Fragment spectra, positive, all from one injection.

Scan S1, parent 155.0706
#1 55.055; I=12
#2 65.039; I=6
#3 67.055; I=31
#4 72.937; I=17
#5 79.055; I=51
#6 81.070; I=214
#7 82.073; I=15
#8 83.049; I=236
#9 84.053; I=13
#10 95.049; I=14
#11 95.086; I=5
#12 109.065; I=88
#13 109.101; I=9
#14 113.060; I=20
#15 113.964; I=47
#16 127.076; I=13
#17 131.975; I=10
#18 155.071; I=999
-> The ion is C8H11O3+. RT 3.0 min.
Ranked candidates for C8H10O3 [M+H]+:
  0.30 hexahydrophthalic anhydride, O=C1OC(=O)C2CCCCC12
  0.70 not listed
Assigned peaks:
  55.055 = C4H7+
  67.055 = C5H7+ loss of C3H4O3
  79.055 = C6H7+ loss of C2H4O3
  81.070 = C6H9+ loss of C2H2O3
  83.049 = C5H7O+ loss of C3H4O2
  95.049 = C6H7O+ loss of C2H4O2
  109.065 = C7H9O+ loss of CH2O2
  113.060 = C6H9O2+ loss of C2H2O
  127.076 = C7H11O2+ loss of CO
  155.071 = precursor

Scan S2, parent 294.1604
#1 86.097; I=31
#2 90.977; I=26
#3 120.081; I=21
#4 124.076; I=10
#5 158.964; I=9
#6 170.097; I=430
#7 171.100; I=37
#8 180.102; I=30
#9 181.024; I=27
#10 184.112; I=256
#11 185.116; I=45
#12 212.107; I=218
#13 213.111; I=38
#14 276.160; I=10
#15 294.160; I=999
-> ondansetron, C18H19N3O, [M+H]+, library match (level 2). SMILES Cc1nccn1CC1CCc2c(c3ccccc3n2C)C1=O. RT 3.0 min.
Assigned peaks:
  170.097 = C12H12N+
  184.112 = C13H14N+
  212.107 = C14H14NO+ from *CC1CCc2c(c3ccccc3n2C)C1=O
  294.160 = precursor

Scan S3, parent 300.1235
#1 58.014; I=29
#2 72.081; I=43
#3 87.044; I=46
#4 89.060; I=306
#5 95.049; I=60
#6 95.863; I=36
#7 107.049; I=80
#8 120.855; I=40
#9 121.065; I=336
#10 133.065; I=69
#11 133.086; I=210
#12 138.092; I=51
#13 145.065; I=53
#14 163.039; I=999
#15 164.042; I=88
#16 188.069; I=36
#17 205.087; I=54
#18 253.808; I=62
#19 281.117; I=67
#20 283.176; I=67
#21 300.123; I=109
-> The ion is C17H18NO4+. Class: Cinnamic acids and derivatives. RT 3.1 min.
Assigned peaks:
  72.081 = C4H10N+
  87.044 = C4H7O2+
  95.049 = C6H7O+
  107.049 = C7H7O+
  121.065 = C8H9O+
  133.065 = C9H9O+
  138.092 = C8H12NO+
  145.065 = C10H9O+
  163.039 = C9H7O3+
  205.087 = C12H13O3+ loss of C5H5NO
  300.123 = precursor

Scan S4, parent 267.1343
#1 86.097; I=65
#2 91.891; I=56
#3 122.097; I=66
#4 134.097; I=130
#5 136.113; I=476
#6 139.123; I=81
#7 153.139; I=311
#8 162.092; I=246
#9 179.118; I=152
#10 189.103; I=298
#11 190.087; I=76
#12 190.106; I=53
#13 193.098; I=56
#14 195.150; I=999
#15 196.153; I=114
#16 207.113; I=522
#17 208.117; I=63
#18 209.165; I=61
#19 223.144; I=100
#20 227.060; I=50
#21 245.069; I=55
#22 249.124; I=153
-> Ion C13H19N2O4+, likely [M+H]+ of C13H18N2O4; structure open. RT 3.1 min.
Ranked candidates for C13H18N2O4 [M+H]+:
  0.13 CC(=O)NCCCCCn1c(C=O)ccc1C(=O)O (in silico)
  0.04 CC(=O)NCCCCC1=C(C(=O)O)N2C(=O)CC2C1
  0.03 CC(=O)NCCCCCn1cccc1C(=O)C(=O)O (in silico)
  0.80 not listed
Assigned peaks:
  86.097 = C5H12N+
  122.097 = C8H12N+
  134.097 = C9H12N+
  136.113 = C9H14N+
  139.123 = C8H15N2+
  153.139 = C9H17N2+
  162.092 = C10H12NO+
  179.118 = C10H15N2O+ loss of C3H4O3
  189.103 = C11H13N2O+ loss of C2H6O3
  190.087 = C11H12NO2+ loss of C2H7NO2
  193.098 = C10H13N2O2+ loss of C3H6O2
  195.150 = C11H19N2O+ loss of C2O3
  207.113 = C11H15N2O2+ loss of C2H4O2
  223.144 = C12H19N2O2+ loss of CO2
  249.124 = C13H17N2O3+ loss of H2O

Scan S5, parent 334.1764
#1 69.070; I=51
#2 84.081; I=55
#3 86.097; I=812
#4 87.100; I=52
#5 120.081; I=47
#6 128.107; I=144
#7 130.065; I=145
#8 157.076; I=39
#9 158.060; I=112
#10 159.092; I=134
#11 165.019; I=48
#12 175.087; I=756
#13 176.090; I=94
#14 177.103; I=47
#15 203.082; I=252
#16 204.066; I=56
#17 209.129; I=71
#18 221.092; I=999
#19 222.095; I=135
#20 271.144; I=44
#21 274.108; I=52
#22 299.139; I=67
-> Ion C17H24N3O4+, likely [M+H]+ of C17H23N3O4; structure open. RT 2.7 min.
Ranked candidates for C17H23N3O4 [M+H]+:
  0.11 CC(C)CC(N)C(=O)NC(CC1C(=O)Nc2ccccc21)C(=O)O (in silico)
  0.89 not listed
Assigned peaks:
  69.070 = C5H9+
  84.081 = C5H10N+
  86.097 = C5H12N+
  120.081 = C8H10N+
  128.107 = C7H14NO+
  130.065 = C9H8N+
  158.060 = C10H8NO+
  159.092 = C10H11N2+
  165.019 = C8H5O4+
  175.087 = C10H11N2O+
  177.103 = C10H13N2O+
  203.082 = C11H11N2O2+
  204.066 = C11H10NO3+
  209.129 = C11H17N2O2+
  221.092 = C11H13N2O3+
  271.144 = C16H19N2O2+ loss of CH5NO2
  274.108 = C15H16NO4+ loss of C2H8N2
  299.139 = C17H19N2O3+ loss of H2O + NH3

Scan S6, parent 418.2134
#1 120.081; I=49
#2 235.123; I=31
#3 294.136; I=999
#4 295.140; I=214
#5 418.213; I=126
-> Unknown. RT 3.3 min.

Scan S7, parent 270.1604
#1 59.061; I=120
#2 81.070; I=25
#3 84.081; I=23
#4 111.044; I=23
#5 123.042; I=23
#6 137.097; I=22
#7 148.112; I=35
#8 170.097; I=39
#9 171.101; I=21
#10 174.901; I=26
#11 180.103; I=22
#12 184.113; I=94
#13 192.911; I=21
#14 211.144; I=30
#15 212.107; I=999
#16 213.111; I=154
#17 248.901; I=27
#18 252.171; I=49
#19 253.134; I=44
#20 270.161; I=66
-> Ion C16H20N3O+, likely [M+H]+ of C16H19N3O; structure open. RT 2.9 min.
Assigned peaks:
  59.061 = C2H7N2+
  184.113 = C13H14N+ loss of C3H6N2O
  212.107 = C14H14NO+ loss of C2H6N2
  253.134 = C16H17N2O+ loss of NH3
  270.161 = precursor

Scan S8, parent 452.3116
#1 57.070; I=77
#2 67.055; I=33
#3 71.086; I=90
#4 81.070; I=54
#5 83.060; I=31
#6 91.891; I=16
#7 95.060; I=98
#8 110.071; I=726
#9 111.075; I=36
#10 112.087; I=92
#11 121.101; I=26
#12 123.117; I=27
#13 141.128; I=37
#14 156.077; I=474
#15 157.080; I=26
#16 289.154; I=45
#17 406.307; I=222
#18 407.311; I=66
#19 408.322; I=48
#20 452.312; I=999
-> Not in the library, but it fragments like *NC(Cc1ncc[nH]1)C(=O)O with * = one 18:2 acyl chain offset by +34.0055 = +H2O2. That gives C24H41N3O5 ([M+H]+). The scaffold is a hypothesis. RT 3.7 min.
Assigned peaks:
  81.070 = C6H9+
  83.060 = C4H7N2+
  95.060 = C5H7N2+
  110.071 = C5H8N3+
  112.087 = C5H10N3+
  156.077 = C6H10N3O2+
  406.307 = C23H40N3O3+ loss of CH2O2
  452.312 = precursor

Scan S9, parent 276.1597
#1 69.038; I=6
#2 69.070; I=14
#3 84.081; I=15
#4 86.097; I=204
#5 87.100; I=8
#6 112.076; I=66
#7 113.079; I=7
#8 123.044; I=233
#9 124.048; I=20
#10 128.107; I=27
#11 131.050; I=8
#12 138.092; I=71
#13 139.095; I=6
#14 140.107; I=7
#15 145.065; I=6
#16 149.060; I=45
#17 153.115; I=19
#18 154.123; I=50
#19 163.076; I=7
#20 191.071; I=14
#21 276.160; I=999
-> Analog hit: Piperanine | O=C(C=CCCc1ccc2c(c1)OCO2)N1CCCCC1 | [M+H]+ | delta -12.0000 | -C. Likely C16H21NO3, observed as [M+H]+. The scaffold is a hypothesis. RT 3.6 min.
Assigned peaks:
  69.070 = C5H9+
  84.081 = C5H10N+
  86.097 = C5H12N+
  112.076 = C6H10NO+
  123.044 = C7H7O2+
  128.107 = C7H14NO+
  131.050 = C9H7O+
  138.092 = C8H12NO+
  140.107 = C8H14NO+
  145.065 = C10H9O+
  149.060 = C9H9O2+
  154.123 = C9H16NO+
  163.076 = C10H11O2+
  191.071 = C11H11O3+ loss of C5H11N
  276.160 = precursor

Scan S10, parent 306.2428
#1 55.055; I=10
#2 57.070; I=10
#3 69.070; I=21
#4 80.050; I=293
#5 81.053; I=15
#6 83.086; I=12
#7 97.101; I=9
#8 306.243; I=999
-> The ion is C19H32NO2+. RT 3.8 min.
Assigned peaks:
  69.070 = C5H9+
  80.050 = C5H6N+
  83.086 = C6H11+
  306.243 = precursor

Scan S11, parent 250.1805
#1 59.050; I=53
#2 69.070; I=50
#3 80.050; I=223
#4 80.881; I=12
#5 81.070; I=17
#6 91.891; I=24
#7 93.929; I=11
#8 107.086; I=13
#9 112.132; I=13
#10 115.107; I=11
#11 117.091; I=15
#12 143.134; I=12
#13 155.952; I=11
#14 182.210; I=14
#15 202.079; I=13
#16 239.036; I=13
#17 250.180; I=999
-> The ion is C15H24NO2+. RT 2.8 min.
Ranked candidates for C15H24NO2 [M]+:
  0.42 10-pyridin-1-ium-1-yldecanoic acid, O=C(O)CCCCCCCCC[n+]1ccccc1
  0.58 not listed
Assigned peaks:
  59.050 = C3H7O+
  69.070 = C5H9+
  80.050 = C5H6N+
  81.070 = C6H9+
  107.086 = C8H11+
  117.091 = C6H13O2+
  250.180 = precursor

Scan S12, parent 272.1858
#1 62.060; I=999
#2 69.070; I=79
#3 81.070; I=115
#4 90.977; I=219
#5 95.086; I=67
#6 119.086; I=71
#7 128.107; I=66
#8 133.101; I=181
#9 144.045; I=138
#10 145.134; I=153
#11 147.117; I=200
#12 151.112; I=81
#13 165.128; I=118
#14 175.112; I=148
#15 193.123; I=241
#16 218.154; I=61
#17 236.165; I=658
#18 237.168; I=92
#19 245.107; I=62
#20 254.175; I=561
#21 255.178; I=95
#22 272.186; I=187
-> The ion is C14H26NO4+. RT 3.9 min.
Assigned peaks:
  62.060 = C2H8NO+
  69.070 = C5H9+
  81.070 = C6H9+
  95.086 = C7H11+
  119.086 = C9H11+
  128.107 = C7H14NO+
  133.101 = C10H13+
  147.117 = C11H15+
  151.112 = C10H15O+
  165.128 = C11H17O+
  175.112 = C12H15O+ loss of C2H11NO3
  193.123 = C12H17O2+ loss of C2H9NO2
  218.154 = C14H20NO+ loss of 3 H2O
  236.165 = C14H22NO2+ loss of 2 H2O
  254.175 = C14H24NO3+ loss of H2O
  272.186 = precursor

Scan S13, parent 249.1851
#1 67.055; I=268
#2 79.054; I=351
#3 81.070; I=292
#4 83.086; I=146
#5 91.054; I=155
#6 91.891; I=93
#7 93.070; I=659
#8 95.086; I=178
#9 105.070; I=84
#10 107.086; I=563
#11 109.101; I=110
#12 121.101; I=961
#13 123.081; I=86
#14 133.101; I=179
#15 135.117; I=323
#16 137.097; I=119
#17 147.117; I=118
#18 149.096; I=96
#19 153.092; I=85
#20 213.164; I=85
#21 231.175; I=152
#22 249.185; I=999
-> The ion is C16H25O2+. RT 3.9 min.
Assigned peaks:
  67.055 = C5H7+
  79.054 = C6H7+
  81.070 = C6H9+
  83.086 = C6H11+
  91.054 = C7H7+
  93.070 = C7H9+
  95.086 = C7H11+
  105.070 = C8H9+
  107.086 = C8H11+
  109.101 = C8H13+
  121.101 = C9H13+
  123.081 = C8H11O+
  133.101 = C10H13+
  135.117 = C10H15+
  137.097 = C9H13O+
  147.117 = C11H15+
  149.096 = C10H13O+
  153.092 = C9H13O2+ loss of C7H12
  213.164 = C16H21+ loss of 2 H2O
  231.175 = C16H23O+ loss of H2O
  249.185 = precursor

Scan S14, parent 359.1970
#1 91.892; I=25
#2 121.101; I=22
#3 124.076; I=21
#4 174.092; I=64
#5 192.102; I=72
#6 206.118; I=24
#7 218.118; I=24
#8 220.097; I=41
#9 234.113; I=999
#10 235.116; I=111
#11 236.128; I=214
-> The ion is C20H27N2O4+. RT 3.5 min.
Assigned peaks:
  174.092 = C11H12NO+
  192.102 = C11H14NO2+
  220.097 = C12H14NO3+
  234.113 = C13H16NO3+
  236.128 = C13H18NO3+

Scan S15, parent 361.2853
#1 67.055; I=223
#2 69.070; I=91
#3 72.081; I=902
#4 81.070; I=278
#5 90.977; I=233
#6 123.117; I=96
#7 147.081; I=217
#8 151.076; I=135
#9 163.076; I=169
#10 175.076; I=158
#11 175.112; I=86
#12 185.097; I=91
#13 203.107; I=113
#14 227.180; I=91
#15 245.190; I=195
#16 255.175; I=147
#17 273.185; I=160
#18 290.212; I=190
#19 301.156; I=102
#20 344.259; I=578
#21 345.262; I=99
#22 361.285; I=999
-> The ion is C22H37N2O2+. RT 4.0 min.
Assigned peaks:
  67.055 = C5H7+
  69.070 = C5H9+
  72.081 = C4H10N+
  81.070 = C6H9+
  123.117 = C9H15+
  147.081 = C10H11O+
  151.076 = C9H11O2+
  163.076 = C10H11O2+
  175.076 = C11H11O2+
  175.112 = C12H15O+
  185.097 = C13H13O+
  203.107 = C13H15O2+
  227.180 = C17H23+
  245.190 = C17H25O+
  273.185 = C18H25O2+ loss of C4H12N2
  290.212 = C18H28NO2+ loss of C4H9N
  344.259 = C22H34NO2+ loss of NH3
  361.285 = precursor

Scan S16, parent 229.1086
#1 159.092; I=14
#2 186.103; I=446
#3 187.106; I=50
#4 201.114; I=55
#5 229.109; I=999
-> Ion C12H13N4O+, likely [M+H]+ of C12H12N4O; structure open. RT 3.3 min.
Ranked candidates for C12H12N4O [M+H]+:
  0.39 CC1(C)CC2(C)OC(=N)C1(C#N)C2(C#N)C#N
  0.61 not listed
Assigned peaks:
  186.103 = C11H12N3+ loss of HNCO
  201.114 = C11H13N4+ loss of CO
  229.109 = precursor

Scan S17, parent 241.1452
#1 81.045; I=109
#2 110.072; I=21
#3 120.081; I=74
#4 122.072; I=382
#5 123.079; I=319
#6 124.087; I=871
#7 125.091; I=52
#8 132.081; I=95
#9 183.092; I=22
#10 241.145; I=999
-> Ion C14H17N4+, likely [M+H]+ of C14H16N4; structure open. Class: Diazanaphthalenes. RT 2.8 min.
Ranked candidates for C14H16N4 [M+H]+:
  0.19 Cc1ncc(CN2CCc3ccccc32)c(N)n1 (in silico)
  0.81 not listed
Assigned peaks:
  81.045 = C4H5N2+
  120.081 = C8H10N+
  122.072 = C6H8N3+
  123.079 = C6H9N3+•
  124.087 = C6H10N3+
  132.081 = C9H10N+
  241.145 = precursor

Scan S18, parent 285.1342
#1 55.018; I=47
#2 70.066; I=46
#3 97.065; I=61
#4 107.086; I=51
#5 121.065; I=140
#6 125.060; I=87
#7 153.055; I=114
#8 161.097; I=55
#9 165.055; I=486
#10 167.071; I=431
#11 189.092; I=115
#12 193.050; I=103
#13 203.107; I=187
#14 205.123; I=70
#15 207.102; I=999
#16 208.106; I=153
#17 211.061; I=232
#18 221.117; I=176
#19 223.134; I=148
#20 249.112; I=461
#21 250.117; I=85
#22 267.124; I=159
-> Ion C14H21O6+, likely [M+H]+ of C14H20O6; structure open. RT 3.3 min.
Ranked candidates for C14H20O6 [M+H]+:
  0.21 Cc1c(CCCC(C)O)oc(CCC(=O)O)c1C(=O)O
  0.79 not listed
Assigned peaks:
  55.018 = C3H3O+
  97.065 = C6H9O+
  107.086 = C8H11+
  121.065 = C8H9O+
  125.060 = C7H9O2+
  153.055 = C8H9O3+
  161.097 = C11H13O+
  165.055 = C9H9O3+
  167.071 = C9H11O3+
  189.092 = C12H13O2+ loss of C2H8O4
  203.107 = C13H15O2+ loss of CH6O4
  205.123 = C13H17O2+ loss of CH4O4
  207.102 = C12H15O3+ loss of C2H6O3
  211.061 = C10H11O5+ loss of C4H10O
  221.117 = C13H17O3+ loss of CH2O2 + H2O
  223.134 = C13H19O3+ loss of CH2O3
  249.112 = C14H17O4+ loss of 2 H2O
  267.124 = C14H19O5+ loss of H2O

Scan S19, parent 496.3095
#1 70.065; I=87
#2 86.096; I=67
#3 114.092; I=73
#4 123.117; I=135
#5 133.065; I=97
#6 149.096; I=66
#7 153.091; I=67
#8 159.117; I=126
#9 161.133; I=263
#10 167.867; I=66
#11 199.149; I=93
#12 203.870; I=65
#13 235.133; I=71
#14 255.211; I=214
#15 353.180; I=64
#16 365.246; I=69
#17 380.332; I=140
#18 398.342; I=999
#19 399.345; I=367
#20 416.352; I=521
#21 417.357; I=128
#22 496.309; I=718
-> Ion C27H46NO5S+, likely [M+H]+ of C27H45NO5S; structure open. RT 3.7 min.
Ranked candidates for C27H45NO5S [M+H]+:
  0.19 CC1CCC2(NC1)OC1CC3C4CCC5CC(OS(=O)(=O)O)CCC5(C)C4CCC3(C)C1C2C (in silico)
  0.81 not listed
Assigned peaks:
  70.065 = C4H8N+
  86.096 = C5H12N+
  114.092 = C6H12NO+
  123.117 = C9H15+
  133.065 = C9H9O+
  149.096 = C10H13O+
  153.091 = C9H13O2+
  159.117 = C12H15+
  161.133 = C12H17+
  199.149 = C15H19+
  235.133 = C14H19O3+
  255.211 = C19H27+
  353.180 = C19H29O4S+
  398.342 = C27H44NO+ loss of H2O4S
  416.352 = C27H46NO2+ loss of SO3
  496.309 = precursor

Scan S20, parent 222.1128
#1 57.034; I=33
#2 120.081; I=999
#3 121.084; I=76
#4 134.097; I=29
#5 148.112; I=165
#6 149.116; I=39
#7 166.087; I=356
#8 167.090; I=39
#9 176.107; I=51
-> Level 2: C12H15NO3 | [M+H]+ | CCC(=O)NC(Cc1ccccc1)C(=O)O. RT 3.0 min.
Assigned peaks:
  57.034 = C3H5O+
  120.081 = C8H10N+ phenylalanine immonium
  148.112 = C10H14N+ loss of C2H2O3
  166.087 = C9H12NO2+ from *NC(Cc1ccccc1)C(=O)O
  176.107 = C11H14NO+ loss of CH2O2

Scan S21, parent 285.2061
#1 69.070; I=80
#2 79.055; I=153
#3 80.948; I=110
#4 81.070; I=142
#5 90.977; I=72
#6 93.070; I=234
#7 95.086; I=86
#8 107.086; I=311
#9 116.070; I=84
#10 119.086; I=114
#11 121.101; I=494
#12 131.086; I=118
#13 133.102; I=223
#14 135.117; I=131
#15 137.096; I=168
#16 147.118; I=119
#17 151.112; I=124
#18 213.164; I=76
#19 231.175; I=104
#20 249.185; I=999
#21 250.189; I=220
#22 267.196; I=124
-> The ion is C16H29O4+. RT 3.9 min.
Assigned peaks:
  69.070 = C5H9+
  79.055 = C6H7+
  81.070 = C6H9+
  93.070 = C7H9+
  95.086 = C7H11+
  107.086 = C8H11+
  119.086 = C9H11+
  121.101 = C9H13+
  131.086 = C10H11+
  133.102 = C10H13+
  135.117 = C10H15+
  137.096 = C9H13O+
  147.118 = C11H15+
  151.112 = C10H15O+
  213.164 = C16H21+ loss of H8O4
  231.175 = C16H23O+ loss of 3 H2O
  249.185 = C16H25O2+ loss of 2 H2O
  267.196 = C16H27O3+ loss of H2O

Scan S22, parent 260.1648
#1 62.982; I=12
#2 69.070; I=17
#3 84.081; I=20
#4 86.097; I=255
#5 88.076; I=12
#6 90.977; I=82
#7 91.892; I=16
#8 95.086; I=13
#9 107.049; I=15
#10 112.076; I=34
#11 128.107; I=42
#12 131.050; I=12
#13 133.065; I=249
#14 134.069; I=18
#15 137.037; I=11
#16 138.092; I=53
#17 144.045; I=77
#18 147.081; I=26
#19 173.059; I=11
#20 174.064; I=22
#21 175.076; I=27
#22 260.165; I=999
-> The ion is C16H22NO2+. Possibly formed in the source. RT 4.0 min.
Assigned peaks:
  69.070 = C5H9+
  84.081 = C5H10N+
  86.097 = C5H12N+
  88.076 = C4H10NO+
  95.086 = C7H11+
  107.049 = C7H7O+
  112.076 = C6H10NO+
  128.107 = C7H14NO+
  131.050 = C9H7O+
  133.065 = C9H9O+
  138.092 = C8H12NO+
  144.045 = C9H6NO+
  147.081 = C10H11O+
  173.059 = C11H9O2+ loss of C5H13N
  175.076 = C11H11O2+ loss of C5H11N
  260.165 = precursor

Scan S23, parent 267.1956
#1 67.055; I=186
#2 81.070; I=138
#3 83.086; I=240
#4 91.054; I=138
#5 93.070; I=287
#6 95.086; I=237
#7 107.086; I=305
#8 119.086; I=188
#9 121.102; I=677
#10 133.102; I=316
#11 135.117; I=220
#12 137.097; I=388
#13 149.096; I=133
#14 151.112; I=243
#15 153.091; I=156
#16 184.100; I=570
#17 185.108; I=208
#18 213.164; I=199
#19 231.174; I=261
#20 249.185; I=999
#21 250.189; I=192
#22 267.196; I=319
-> The ion is C16H27O3+. RT 3.9 min.
Assigned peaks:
  67.055 = C5H7+
  81.070 = C6H9+
  83.086 = C6H11+
  91.054 = C7H7+
  93.070 = C7H9+
  95.086 = C7H11+
  107.086 = C8H11+
  119.086 = C9H11+
  121.102 = C9H13+
  133.102 = C10H13+
  135.117 = C10H15+
  137.097 = C9H13O+
  149.096 = C10H13O+
  151.112 = C10H15O+
  153.091 = C9H13O2+
  213.164 = C16H21+ loss of 3 H2O
  231.174 = C16H23O+ loss of 2 H2O
  249.185 = C16H25O2+ loss of H2O
  267.196 = precursor

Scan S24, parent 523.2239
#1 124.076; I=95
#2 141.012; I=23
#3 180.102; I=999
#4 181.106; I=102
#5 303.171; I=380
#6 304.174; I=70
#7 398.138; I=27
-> No confident match or formula. RT 3.2 min.

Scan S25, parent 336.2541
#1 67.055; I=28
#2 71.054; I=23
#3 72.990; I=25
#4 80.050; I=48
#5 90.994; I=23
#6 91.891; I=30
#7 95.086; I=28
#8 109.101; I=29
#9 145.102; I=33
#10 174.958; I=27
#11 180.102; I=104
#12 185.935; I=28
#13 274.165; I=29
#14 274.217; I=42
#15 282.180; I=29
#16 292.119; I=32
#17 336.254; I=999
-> The ion is C20H34NO3+. RT 3.5 min.
Assigned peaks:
  67.055 = C5H7+
  80.050 = C5H6N+
  95.086 = C7H11+
  109.101 = C8H13+
  145.102 = C11H13+
  180.102 = C10H14NO2+
  274.217 = C18H28NO+ loss of C2H6O2
  336.254 = precursor

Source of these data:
Source: Homo sapiens
MS platform: Q Exactive
Study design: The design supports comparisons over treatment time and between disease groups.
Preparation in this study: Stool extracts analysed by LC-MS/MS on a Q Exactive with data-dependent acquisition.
This injection: clinical group: Crohn's disease; time: week 14; material: feces
Title: Untargeted Metabolomics Samples UCSD
Tags: untargeted metabolomics, LCMS
Accession: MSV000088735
